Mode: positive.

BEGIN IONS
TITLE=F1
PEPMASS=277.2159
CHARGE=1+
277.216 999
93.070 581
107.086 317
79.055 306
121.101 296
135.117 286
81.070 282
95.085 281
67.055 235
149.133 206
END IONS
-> Assigned ions: 107.086 C8H11+, 93.070 C7H9+. The ion is C18H29O2+. It comes off at 4.0 min.

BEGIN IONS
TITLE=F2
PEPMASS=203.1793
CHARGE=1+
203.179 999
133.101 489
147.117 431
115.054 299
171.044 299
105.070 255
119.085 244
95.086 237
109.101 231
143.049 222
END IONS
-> Main product ions: 147.117 C11H15+, 133.101 C10H13+. The ion is C15H23+. It comes off at 4.2 min.

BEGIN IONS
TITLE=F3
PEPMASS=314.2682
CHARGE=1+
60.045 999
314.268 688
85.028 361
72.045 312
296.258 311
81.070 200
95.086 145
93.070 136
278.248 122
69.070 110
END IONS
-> Peaks explained: 296.258 C18H34NO2+, 85.028 C4H5O2+, 72.045 C3H6NO+, 60.045 C2H6NO+. The ion is C18H36NO3+. It comes off at 4.5 min.
Ranked candidates for C18H35NO3 [M+H]+: 12-[5-hydroxy-6-(hydroxymethyl)piperidin-2-yl]dodecan-2-one, CC(=O)CCCCCCCCCCC1CCC(O)C(CO)N1: 0.06; Prosopinine, CCC(=O)CCCCCCCCCC1CCC(O)C(CO)N1: 0.05; 12-[5-hydroxy-6-(hydroxymethyl)piperidin-2-yl]dodecan-6-one, CCCCCC(=O)CCCCCCC1CCC(O)C(CO)N1: 0.04; other: 0.85

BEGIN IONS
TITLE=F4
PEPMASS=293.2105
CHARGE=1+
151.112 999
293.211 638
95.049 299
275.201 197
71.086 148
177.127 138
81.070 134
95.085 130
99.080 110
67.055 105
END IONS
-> The ion is C18H29O3+. It comes off at 4.5 min.

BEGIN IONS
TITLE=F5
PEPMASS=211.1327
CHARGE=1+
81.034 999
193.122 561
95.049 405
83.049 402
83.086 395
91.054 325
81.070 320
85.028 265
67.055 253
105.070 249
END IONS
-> Fragment formulas: 193.122 C12H17O2+, 95.049 C6H7O+, 83.049 C5H7O+, 81.034 C5H5O+. The ion is C12H19O3+. It comes off at 3.9 min.

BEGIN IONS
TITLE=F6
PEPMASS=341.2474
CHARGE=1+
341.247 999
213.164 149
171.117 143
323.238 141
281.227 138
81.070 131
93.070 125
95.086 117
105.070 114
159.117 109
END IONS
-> Assigned ions: 323.238 C23H31O+, 281.227 C21H29+, 213.164 C16H21+, 171.117 C13H15+. Likely formula C23H36O4 ([M+H-2H2O]+, ion C23H33O2+). It comes off at 4.6 min.
Ranked candidates for C23H36O4 [M+H-2H2O]+: CC(CC(=O)O)C1CCC2C3C=CC4CC(O)CCC4(C)C3CC(O)C12C: 0.08; CC(CC(=O)O)C1C=CC2C3C(O)CC4CC(O)CCC4(C)C3CCC12C (in silico): 0.03; other: 0.89

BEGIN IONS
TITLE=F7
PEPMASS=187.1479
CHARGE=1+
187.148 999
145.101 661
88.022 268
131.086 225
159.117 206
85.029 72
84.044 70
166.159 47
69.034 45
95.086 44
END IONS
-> Main product ions: 159.117 C12H15+, 145.101 C11H13+, 131.086 C10H11+. The ion is C14H19+. It comes off at 4.3 min.

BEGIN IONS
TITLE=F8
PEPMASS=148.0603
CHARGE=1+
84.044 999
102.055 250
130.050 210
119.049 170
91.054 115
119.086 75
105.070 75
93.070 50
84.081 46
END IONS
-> Peaks explained: 102.055 C4H8NO2+, 84.044 C4H6NO+. C5H9NO4, seen as [M+H]+; assigned to glutamic acid, NC(CCC(=O)O)C(=O)O. It comes off at 4.0 min.
Ranked candidates for C5H9NO4 [M+H]+: glutamic acid, NC(CCC(=O)O)C(=O)O: 0.91; other: 0.09

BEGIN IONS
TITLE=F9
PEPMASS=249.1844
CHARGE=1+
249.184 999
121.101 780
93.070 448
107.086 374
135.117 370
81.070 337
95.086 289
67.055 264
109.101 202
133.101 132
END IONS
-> Main product ions: 135.117 C10H15+, 121.101 C9H13+, 107.086 C8H11+, 95.086 C7H11+, 93.070 C7H9+, 81.070 C6H9+. The ion is C16H25O2+. It comes off at 4.5 min.

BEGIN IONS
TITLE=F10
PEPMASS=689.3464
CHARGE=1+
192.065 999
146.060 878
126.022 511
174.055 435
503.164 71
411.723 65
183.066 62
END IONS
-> No annotation. It comes off at 4.4 min.

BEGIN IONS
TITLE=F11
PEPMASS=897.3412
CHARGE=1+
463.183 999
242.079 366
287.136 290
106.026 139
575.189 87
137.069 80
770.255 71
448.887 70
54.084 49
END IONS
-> Unassigned. It comes off at 4.4 min.

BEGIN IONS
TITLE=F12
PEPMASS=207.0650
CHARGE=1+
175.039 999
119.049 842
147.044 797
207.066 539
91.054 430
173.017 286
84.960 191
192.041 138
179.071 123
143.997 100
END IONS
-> Peaks explained: 175.039 C10H7O3+, 119.049 C8H7O+. The ion is C11H11O4+. It comes off at 4.2 min.

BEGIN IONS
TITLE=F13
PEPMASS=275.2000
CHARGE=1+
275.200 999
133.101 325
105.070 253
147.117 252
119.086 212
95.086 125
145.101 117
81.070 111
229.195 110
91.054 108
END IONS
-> Peaks explained: 147.117 C11H15+, 133.101 C10H13+, 105.070 C8H9+. The ion is C18H27O2+. Likely class: Fatty Acyls. It comes off at 4.2 min.

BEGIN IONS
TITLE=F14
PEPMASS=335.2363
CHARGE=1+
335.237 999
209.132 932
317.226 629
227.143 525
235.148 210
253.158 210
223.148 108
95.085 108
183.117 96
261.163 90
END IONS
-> Fragments: 317.226 C24H29+, 253.158 C18H21O+, 235.148 C18H19+, 227.143 C16H19O+, 223.148 C17H19+, 209.132 C16H17+. Best ion formula, uncertain: C24H31O+. It comes off at 4.6 min.

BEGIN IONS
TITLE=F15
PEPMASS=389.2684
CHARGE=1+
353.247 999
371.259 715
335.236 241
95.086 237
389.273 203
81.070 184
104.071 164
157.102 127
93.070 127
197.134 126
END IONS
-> Peaks explained: 371.259 C24H35O3+, 353.247 C24H33O2+, 335.236 C24H31O+, 157.102 C12H13+, 95.086 C7H11+, 81.070 C6H9+. The ion is C24H37O4+. It comes off at 4.0 min.

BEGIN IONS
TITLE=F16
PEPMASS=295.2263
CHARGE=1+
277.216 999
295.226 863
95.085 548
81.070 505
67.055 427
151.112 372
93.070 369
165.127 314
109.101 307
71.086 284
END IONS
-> Peaks explained: 277.216 C18H29O2+, 95.085 C7H11+, 81.070 C6H9+. The ion is C18H31O3+. It comes off at 4.4 min.

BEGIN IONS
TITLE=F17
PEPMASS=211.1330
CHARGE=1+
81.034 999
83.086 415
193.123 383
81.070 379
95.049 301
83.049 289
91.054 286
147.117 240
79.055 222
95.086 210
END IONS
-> Assigned ions: 83.086 C6H11+, 81.034 C5H5O+. The ion is C12H19O3+. It comes off at 4.7 min.

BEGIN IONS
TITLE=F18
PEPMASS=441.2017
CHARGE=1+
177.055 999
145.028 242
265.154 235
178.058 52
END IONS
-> Losses: C10H8O3 (a feruloyl unit) to 265.154. Diagnostic: 177.055 feruloyl acylium. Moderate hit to Diferuloyl putrescine, COc1cc(C=CC(=O)NCCCCNC(=O)C=Cc2ccc(O)c(OC)c2)ccc1O; C24H28N2O6 as [M+H]+. The formula is firmer than the structure. It comes off at 4.1 min.

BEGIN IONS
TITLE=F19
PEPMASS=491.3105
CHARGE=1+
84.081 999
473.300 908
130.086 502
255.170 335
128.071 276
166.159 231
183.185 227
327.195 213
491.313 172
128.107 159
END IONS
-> Best ion formula, uncertain: C27H43N2O6+. It comes off at 4.6 min.

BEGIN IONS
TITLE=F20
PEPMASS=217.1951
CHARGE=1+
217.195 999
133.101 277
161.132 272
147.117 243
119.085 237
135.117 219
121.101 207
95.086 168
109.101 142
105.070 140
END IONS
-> Assigned ions: 161.132 C12H17+, 133.101 C10H13+. The ion is C16H25+. It comes off at 4.5 min.

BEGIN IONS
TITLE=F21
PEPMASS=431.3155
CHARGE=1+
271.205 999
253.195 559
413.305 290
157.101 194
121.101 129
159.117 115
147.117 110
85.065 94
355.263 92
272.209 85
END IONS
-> Assigned ions: 413.305 C27H41O3+, 271.205 C19H27O+, 253.195 C19H25+, 157.101 C12H13+. The ion is C27H43O4+. It comes off at 4.0 min.

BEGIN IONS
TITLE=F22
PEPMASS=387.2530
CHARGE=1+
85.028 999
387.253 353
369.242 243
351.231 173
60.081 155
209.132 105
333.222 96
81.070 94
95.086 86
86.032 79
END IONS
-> Fragments: 369.242 C24H33O3+, 351.231 C24H31O2+, 333.222 C24H29O+, 209.132 C16H17+, 85.028 C4H5O2+, 81.070 C6H9+. The ion is C24H35O4+. It comes off at 4.5 min.

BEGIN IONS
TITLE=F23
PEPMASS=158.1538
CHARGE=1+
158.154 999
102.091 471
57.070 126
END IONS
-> Peaks explained: 102.091 C5H12NO+, 57.070 C4H9+. Likely formula C9H19NO ([M+H]+, ion C9H20NO+). It comes off at 4.6 min.

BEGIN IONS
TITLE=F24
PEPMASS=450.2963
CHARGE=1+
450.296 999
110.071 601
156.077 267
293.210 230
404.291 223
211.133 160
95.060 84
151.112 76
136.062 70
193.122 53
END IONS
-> Peaks explained: 404.291 C23H38N3O3+, 293.210 C18H29O3+, 156.077 C6H10N3O2+, 110.071 C5H8N3+. Likely formula C24H39N3O5 ([M+H]+, ion C24H40N3O5+). Likely class: Carboxylic acids and derivatives. It comes off at 3.9 min.

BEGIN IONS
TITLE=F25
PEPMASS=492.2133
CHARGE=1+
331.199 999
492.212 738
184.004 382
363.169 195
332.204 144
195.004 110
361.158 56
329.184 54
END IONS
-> Not annotated. It comes off at 4.3 min.

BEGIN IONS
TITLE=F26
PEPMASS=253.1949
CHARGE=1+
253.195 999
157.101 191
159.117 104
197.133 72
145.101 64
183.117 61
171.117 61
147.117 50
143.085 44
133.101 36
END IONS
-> Fragments: 197.133 C15H17+, 159.117 C12H15+, 157.101 C12H13+, 145.101 C11H13+. The ion is C19H25+. It comes off at 4.1 min.

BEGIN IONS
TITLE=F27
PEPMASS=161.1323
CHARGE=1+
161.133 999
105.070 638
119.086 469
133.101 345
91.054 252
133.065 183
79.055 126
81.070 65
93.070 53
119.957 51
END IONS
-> Assigned ions: 133.101 C10H13+, 119.086 C9H11+, 105.070 C8H9+, 91.054 C7H7+, 81.070 C6H9+, 79.055 C6H7+. The ion is C12H17+. It comes off at 4.6 min.

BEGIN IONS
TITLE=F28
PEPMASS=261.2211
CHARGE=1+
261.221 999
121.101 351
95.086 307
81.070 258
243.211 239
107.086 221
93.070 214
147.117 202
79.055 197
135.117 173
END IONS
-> Assigned ions: 121.101 C9H13+, 95.086 C7H11+. The ion is C18H29O+. It comes off at 4.4 min.

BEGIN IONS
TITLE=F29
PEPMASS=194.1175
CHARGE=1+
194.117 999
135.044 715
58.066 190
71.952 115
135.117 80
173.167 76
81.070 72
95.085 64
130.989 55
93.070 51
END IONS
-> Peaks explained: 135.044 C8H7O2+, 58.066 C3H8N+. The ion is C11H16NO2+. It comes off at 4.4 min.
Ranked candidates for C11H16NO2 [M]+: (4-carboxyphenyl)methyl-trimethylazanium, C[N+](C)(C)Cc1ccc(C(=O)O)cc1: 0.30; other: 0.70

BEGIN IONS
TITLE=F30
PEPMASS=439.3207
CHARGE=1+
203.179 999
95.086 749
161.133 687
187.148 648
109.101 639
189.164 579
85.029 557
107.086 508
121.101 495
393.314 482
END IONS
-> Fragments: 203.179 C15H23+, 161.133 C12H17+, 95.086 C7H11+. Level 3: related to the [M+H]+ ion of 3-Hydroxy-11-ursen-28,13-olide, CC1CCC23CCC4(C)C5(C)CCC6C(C)(C)C(O)CCC6(C)C5C=CC4(OC2=O)C3C1C, with -CH4 (-16.0313 Da). Likely C29H42O3, observed as [M+H]+. Treat the relationship as a lead only. It comes off at 4.2 min.

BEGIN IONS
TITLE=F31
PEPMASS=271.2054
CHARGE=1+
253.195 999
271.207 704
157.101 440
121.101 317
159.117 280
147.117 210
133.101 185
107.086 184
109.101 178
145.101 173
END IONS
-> Peaks explained: 253.195 C19H25+, 159.117 C12H15+, 157.101 C12H13+, 147.117 C11H15+, 133.101 C10H13+, 121.101 C9H13+. The ion is C19H27O+. It comes off at 4.1 min.

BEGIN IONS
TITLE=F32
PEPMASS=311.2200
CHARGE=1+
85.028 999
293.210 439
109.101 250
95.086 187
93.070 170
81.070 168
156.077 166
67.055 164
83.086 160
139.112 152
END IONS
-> Assigned ions: 293.210 C18H29O3+, 109.101 C8H13+, 85.028 C4H5O2+. The ion is C18H31O4+. It comes off at 3.9 min.

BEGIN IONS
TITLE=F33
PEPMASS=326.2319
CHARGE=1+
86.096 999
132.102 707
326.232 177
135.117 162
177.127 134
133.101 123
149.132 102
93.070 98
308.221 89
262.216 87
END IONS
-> Main product ions: 177.127 C12H17O+, 149.132 C11H17+, 135.117 C10H15+, 133.101 C10H13+, 132.102 C6H14NO2+, 86.096 C5H12N+. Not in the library, but it fragments like JA-L-Ile (CCC=CCC1C(=O)CCC1CC(=O)NC(C(=O)O)C(C)CC) offset by +2.0157 = +H2. So [M+H]+ of C18H31NO4. Treat the relationship as a lead only. It comes off at 4.2 min.

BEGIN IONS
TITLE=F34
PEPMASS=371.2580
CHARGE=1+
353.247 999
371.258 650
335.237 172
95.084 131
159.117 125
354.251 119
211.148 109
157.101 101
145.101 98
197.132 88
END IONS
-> Main product ions: 353.247 C24H33O2+, 335.237 C24H31O+, 159.117 C12H15+. The ion is C24H35O3+. Likely class: Steroids and steroid derivatives. It comes off at 3.9 min.

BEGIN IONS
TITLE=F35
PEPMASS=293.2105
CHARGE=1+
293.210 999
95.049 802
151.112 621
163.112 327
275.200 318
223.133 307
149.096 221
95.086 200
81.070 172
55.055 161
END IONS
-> Peaks explained: 275.200 C18H27O2+, 163.112 C11H15O+, 151.112 C10H15O+, 95.049 C6H7O+. The ion is C18H29O3+. It comes off at 3.9 min.

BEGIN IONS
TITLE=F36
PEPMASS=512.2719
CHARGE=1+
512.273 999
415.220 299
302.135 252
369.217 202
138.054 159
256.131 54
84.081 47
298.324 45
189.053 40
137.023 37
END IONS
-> Assigned ions: 415.220 C21H32N2NaO5+, 256.131 C14H19NNaO2+. Likely formula C26H39N3O6 ([M+Na]+, ion C26H39N3NaO6+). It comes off at 4.5 min.

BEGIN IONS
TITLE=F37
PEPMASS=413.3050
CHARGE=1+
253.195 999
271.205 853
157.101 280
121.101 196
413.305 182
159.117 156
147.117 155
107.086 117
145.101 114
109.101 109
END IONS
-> Peaks explained: 271.205 C19H27O+, 253.195 C19H25+, 157.101 C12H13+, 121.101 C9H13+. The ion is C27H41O3+. It comes off at 4.0 min.

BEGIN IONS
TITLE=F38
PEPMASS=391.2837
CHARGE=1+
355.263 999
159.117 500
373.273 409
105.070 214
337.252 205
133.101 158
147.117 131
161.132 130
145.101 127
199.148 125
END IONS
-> Fragment formulas: 355.263 C24H35O2+, 159.117 C12H15+. Likely formula C24H38O4 ([M+H]+, ion C24H39O4+). It comes off at 4.7 min.
Ranked candidates for C24H38O4 [M+H]+: CC(CCC(=O)O)C1CCC2C3CC(=O)C4CC(O)CCC4(C)C3CCC12C: 0.09; 3beta,7beta-Dihydroxychol-5-en-24-oic Acid, CC(CCC(=O)O)C1CCC2C3C(O)C=C4CC(O)CCC4(C)C3CCC12C: 0.05; other: 0.86

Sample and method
Organism: Mus musculus
Instrument: Q Exactive
Run details: treatment: MV; method: C18 reverse phase, positive mode, Q Exactive; extract: methanol-water (1:1); latitude and longitude as deposited: 42.06 N, 87.67 W; time: necropsy; sleep: ad libitum; material: stool; strain: C57BL/6N
Title: ONR Primary - Stool
